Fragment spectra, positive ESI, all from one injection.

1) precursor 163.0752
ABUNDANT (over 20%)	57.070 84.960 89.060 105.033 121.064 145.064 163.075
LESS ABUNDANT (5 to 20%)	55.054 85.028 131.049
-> The ion is C10H11O2+. May be an in-source fragment. Estimated probability 1.00. Retention time: 2.2 min.
Peak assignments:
163.075 C10H11O2+ (precursor)
145.064 C10H9O+ (H2O lost)
131.049 C9H7O+ (CH4O lost)
121.064 C8H9O+ (C2H2O lost)
105.033 C7H5O+ (C3H6O lost)
85.028 C4H5O2+ (C6H6 lost)
55.054 C4H7+ (C6H4O2 lost)

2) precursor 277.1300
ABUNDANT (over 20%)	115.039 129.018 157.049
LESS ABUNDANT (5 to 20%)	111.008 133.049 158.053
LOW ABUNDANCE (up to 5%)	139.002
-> Triethyl citrate, CCOC(=O)CC(O)(CC(=O)OCC)C(=O)OCC; C12H20O7, [M+H]+. No standard was run. Class: Carboxylic acids and derivatives. Estimated probability 0.93. Retention time: 2.4 min.
Peak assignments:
157.049 C7H9O4+ (C5H12O3 lost)
133.049 C5H9O4+ (C7H12O3 lost)
129.018 C5H5O4+ (C7H16O3 lost)
115.039 C5H7O3+ (C7H14O4 lost)
111.008 C5H3O3+ (C7H18O4 lost)
Ranked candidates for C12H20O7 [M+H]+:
Triethyl citrate, CCOC(=O)CC(O)(CC(=O)OCC)C(=O)OCC 0.93
not listed 0.07

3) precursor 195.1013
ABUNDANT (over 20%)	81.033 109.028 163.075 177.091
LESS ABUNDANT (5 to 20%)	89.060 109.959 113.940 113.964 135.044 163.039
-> Likely formula C11H14O3 ([M+H]+, ion C11H15O3+). Estimated probability 0.90. Retention time: 2.5 min.
Peak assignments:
177.091 C11H13O2+ (H2O lost)
163.075 C10H11O2+ (CH4O lost)
135.044 C8H7O2+ (C3H8O lost)
109.028 C6H5O2+ (C5H10O lost)
81.033 C5H5O+ (C6H10O2 lost)

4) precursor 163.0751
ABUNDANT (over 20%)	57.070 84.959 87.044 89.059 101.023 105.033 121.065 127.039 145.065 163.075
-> The ion is C10H11O2+. May be an in-source fragment. Estimated probability 0.98. Retention time: 2.5 min.
Peak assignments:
163.075 C10H11O2+ (precursor)
145.065 C10H9O+ (H2O lost)
121.065 C8H9O+ (C2H2O lost)
105.033 C7H5O+ (C3H6O lost)
87.044 C4H7O2+ (C6H4 lost)

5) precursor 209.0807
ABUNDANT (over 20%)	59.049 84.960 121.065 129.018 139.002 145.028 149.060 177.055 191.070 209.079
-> The ion is C11H13O4+. Estimated probability 1.00. Retention time: 2.1 min.
Peak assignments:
209.079 C11H13O4+ (precursor)
191.070 C11H11O3+ (H2O lost)
177.055 C10H9O3+ (CH4O lost)
149.060 C9H9O2+ (C2H4O2 lost)
145.028 C9H5O2+ (C2H8O2 lost)
129.018 C5H5O4+ (C6H8 lost)
121.065 C8H9O+ (C3H4O3 lost)
59.049 C3H7O+ (C8H6O3 lost)

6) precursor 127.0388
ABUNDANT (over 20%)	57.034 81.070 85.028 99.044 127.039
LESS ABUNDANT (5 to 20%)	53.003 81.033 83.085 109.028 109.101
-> The ion is C6H7O3+. Estimated probability 1.00. Retention time: 2.5 min.
Peak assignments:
127.039 C6H7O3+ (precursor)
109.028 C6H5O2+ (H2O lost)
99.044 C5H7O2+ (CO lost)
85.028 C4H5O2+ (C2H2O lost)
81.033 C5H5O+ (CH2O2 lost)
57.034 C3H5O+ (C3H2O2 lost)
53.003 C3HO+ (C3H6O2 lost)

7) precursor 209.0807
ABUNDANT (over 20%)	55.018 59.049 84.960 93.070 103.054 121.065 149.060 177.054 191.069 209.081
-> The ion is C11H13O4+. Estimated probability 1.00. Retention time: 2.5 min.
Peak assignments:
209.081 C11H13O4+ (precursor)
191.069 C11H11O3+ (H2O lost)
177.054 C10H9O3+ (CH4O lost)
149.060 C9H9O2+ (C2H4O2 lost)
121.065 C8H9O+ (C3H4O3 lost)
103.054 C8H7+ (C3H6O4 lost)
93.070 C7H9+ (C4H4O4 lost)
59.049 C3H7O+ (C8H6O3 lost)
55.018 C3H3O+ (C8H10O3 lost)
Ranked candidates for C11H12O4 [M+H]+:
Sinapaldehyde, COc1cc(C=CC=O)cc(OC)c1O 0.19
Methyl ferulate, COC(=O)C=Cc1ccc(O)c(OC)c1 0.06
not listed 0.75

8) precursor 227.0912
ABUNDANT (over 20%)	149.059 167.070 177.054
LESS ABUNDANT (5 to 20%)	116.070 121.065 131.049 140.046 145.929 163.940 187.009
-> Likely formula C11H14O5 ([M+H]+, ion C11H15O5+). Estimated probability 0.95. Retention time: 2.0 min.
Peak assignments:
177.054 C10H9O3+ (CH6O2 lost)
167.070 C9H11O3+ (C2H4O2 lost)
149.059 C9H9O2+ (C2H6O3 lost)
131.049 C9H7O+ (C2H8O4 lost)
121.065 C8H9O+ (C3H6O4 lost)

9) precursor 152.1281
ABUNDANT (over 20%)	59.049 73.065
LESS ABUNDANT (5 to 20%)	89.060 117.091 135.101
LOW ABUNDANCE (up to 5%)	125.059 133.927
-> Likely formula C6H14O3 ([M+NH4]+, ion C6H18NO3+). Class: Organooxygen compounds. Estimated probability 0.96. Retention time: 2.1 min.
Peak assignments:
135.101 C6H15O3+ (NH3 lost)
117.091 C6H13O2+ (H2O + NH3 lost)
89.060 C4H9O2+ (C2H9NO lost)
73.065 C4H9O+ (C2H9NO2 lost)
59.049 C3H7O+ (C3H11NO2 lost)

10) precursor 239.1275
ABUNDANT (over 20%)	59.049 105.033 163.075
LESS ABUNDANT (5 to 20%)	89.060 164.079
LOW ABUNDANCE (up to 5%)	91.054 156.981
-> Likely formula C13H18O4 ([M+H]+, ion C13H19O4+). Estimated probability 0.99. Retention time: 2.4 min.
Peak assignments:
163.075 C10H11O2+ (C3H8O2 lost)
105.033 C7H5O+ (C6H14O3 lost)
91.054 C7H7+ (C6H12O4 lost)
89.060 C4H9O2+ (C9H10O2 lost)
59.049 C3H7O+ (C10H12O3 lost)
Ranked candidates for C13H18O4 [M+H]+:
2-[2-(2-methoxyethoxy)ethoxy]-1-phenylethanone, COCCOCCOCC(=O)c1ccccc1 0.14
1-(2-hydroxypropoxy)propan-2-yl benzoate, CC(O)COCC(C)OC(=O)c1ccccc1 0.09
not listed 0.77

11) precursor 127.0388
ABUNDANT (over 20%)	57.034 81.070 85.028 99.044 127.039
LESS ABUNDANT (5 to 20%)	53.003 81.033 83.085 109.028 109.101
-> The ion is C6H7O3+. Estimated probability 1.00. Retention time: 2.7 min.
Peak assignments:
127.039 C6H7O3+ (precursor)
109.028 C6H5O2+ (H2O lost)
99.044 C5H7O2+ (CO lost)
85.028 C4H5O2+ (C2H2O lost)
81.033 C5H5O+ (CH2O2 lost)
57.034 C3H5O+ (C3H2O2 lost)
53.003 C3HO+ (C3H6O2 lost)

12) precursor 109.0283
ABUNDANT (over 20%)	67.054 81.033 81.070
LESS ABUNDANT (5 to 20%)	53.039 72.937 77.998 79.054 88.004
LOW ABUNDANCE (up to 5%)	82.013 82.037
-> The ion is C6H5O2+. Estimated probability 1.00. Retention time: 1.6 min.
Peak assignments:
81.033 C5H5O+ (CO lost)
53.039 C4H5+ (C2O2 lost)
Ranked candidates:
5-Hydroxymethyl-2-furancarboxaldehyde, O=Cc1ccc(CO)o1 as [M+H-H2O]+ 0.21
1,4-benzoquinone, O=C1C=CC(=O)C=C1 as [M+H]+ 0.04
not listed 0.75

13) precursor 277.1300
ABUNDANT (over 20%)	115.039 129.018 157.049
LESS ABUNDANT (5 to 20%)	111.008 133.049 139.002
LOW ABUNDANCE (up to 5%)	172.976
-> Triethyl citrate, CCOC(=O)CC(O)(CC(=O)OCC)C(=O)OCC; C12H20O7, [M+H]+. No standard was run. Class: Carboxylic acids and derivatives. Estimated probability 0.93. Retention time: 2.2 min.
Peak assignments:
157.049 C7H9O4+ (C5H12O3 lost)
133.049 C5H9O4+ (C7H12O3 lost)
129.018 C5H5O4+ (C7H16O3 lost)
115.039 C5H7O3+ (C7H14O4 lost)
111.008 C5H3O3+ (C7H18O4 lost)
Ranked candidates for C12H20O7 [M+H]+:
Triethyl citrate, CCOC(=O)CC(O)(CC(=O)OCC)C(=O)OCC 0.93
not listed 0.07

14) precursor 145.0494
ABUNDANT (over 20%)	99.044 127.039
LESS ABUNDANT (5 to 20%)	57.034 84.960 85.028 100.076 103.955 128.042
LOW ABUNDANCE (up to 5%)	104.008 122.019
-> The ion is C6H9O4+. Estimated probability 0.90. Retention time: 2.7 min.
Peak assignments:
127.039 C6H7O3+ (H2O lost)
99.044 C5H7O2+ (CH2O2 lost)
85.028 C4H5O2+ (C2H4O2 lost)
57.034 C3H5O+ (C3H4O3 lost)

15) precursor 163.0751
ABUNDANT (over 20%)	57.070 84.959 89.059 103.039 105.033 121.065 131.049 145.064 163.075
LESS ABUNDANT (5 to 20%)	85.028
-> The ion is C10H11O2+. May be an in-source fragment. Estimated probability 1.00. Retention time: 2.4 min.
Peak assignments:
163.075 C10H11O2+ (precursor)
145.064 C10H9O+ (H2O lost)
131.049 C9H7O+ (CH4O lost)
121.065 C8H9O+ (C2H2O lost)
105.033 C7H5O+ (C3H6O lost)
85.028 C4H5O2+ (C6H6 lost)

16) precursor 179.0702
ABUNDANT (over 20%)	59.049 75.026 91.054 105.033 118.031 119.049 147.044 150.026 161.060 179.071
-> The ion is C10H11O3+. Estimated probability 1.00. Retention time: 2.0 min.
Peak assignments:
179.071 C10H11O3+ (precursor)
161.060 C10H9O2+ (H2O lost)
147.044 C9H7O2+ (CH4O lost)
119.049 C8H7O+ (C2H4O2 lost)
105.033 C7H5O+ (C3H6O2 lost)
91.054 C7H7+ (C3H4O3 lost)
59.049 C3H7O+ (C7H4O2 lost)
Ranked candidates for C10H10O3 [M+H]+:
Methyl 4-hydroxycinnamate, COC(=O)C=Cc1ccc(O)cc1 0.24
Coniferyl aldehyde, COc1cc(C=CC=O)ccc1O 0.05
COC(=O)C=C1C(=O)C2C=CC1C2 0.04
not listed 0.67

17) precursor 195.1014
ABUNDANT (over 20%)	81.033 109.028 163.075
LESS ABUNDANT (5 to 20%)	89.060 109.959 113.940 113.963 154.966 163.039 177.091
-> Likely formula C11H14O3 ([M+H]+, ion C11H15O3+). Estimated probability 0.91. Retention time: 2.6 min.
Peak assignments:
177.091 C11H13O2+ (H2O lost)
163.075 C10H11O2+ (CH4O lost)
109.028 C6H5O2+ (C5H10O lost)
81.033 C5H5O+ (C6H10O2 lost)

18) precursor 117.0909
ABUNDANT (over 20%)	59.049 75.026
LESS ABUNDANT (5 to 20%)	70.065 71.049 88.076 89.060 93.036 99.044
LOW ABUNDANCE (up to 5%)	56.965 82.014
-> The ion is C6H13O2+. Estimated probability 0.99. Retention time: 2.0 min.
Peak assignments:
89.060 C4H9O2+ (C2H4 lost)
71.049 C4H7O+ (C2H6O lost)
59.049 C3H7O+ (C3H6O lost)

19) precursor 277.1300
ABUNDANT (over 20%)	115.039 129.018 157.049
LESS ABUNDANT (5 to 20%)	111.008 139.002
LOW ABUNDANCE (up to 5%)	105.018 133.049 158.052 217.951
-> Triethyl citrate, CCOC(=O)CC(O)(CC(=O)OCC)C(=O)OCC; C12H20O7, [M+H]+. No standard was run. Class: Carboxylic acids and derivatives. Estimated probability 0.92. Retention time: 1.9 min.
Peak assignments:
157.049 C7H9O4+ (C5H12O3 lost)
133.049 C5H9O4+ (C7H12O3 lost)
129.018 C5H5O4+ (C7H16O3 lost)
115.039 C5H7O3+ (C7H14O4 lost)
111.008 C5H3O3+ (C7H18O4 lost)
105.018 C3H5O4+ (C9H16O3 lost)
Ranked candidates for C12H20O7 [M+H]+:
Triethyl citrate, CCOC(=O)CC(O)(CC(=O)OCC)C(=O)OCC 0.92
not listed 0.08

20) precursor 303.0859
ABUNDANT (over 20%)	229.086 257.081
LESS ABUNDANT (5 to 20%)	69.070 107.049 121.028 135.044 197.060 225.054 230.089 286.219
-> Likely formula C16H14O6 ([M+H]+, ion C16H15O6+). Estimated probability 0.99. Retention time: 2.5 min.
Peak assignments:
257.081 C15H13O4+ (CH2O2 lost)
229.086 C14H13O3+ (C2H2O3 lost)
225.054 C14H9O3+ (C2H6O3 lost)
197.060 C13H9O2+ (C3H6O4 lost)
135.044 C8H7O2+ (C8H8O4 lost)
121.028 C7H5O2+ (C9H10O4 lost)
107.049 C7H7O+ (C9H8O5 lost)
69.070 C5H9+

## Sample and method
Listed for the study as a whole: Bacteria, Fungi
MS platform: Q Exactive Plus
Sample: method: reverse phase LC-MS/MS, Q Exactive Plus; extract: 50% methanol soak; material: wood shavings extract
Dataset: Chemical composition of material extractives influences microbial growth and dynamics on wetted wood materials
Tags: metabolomics, built environment, wood
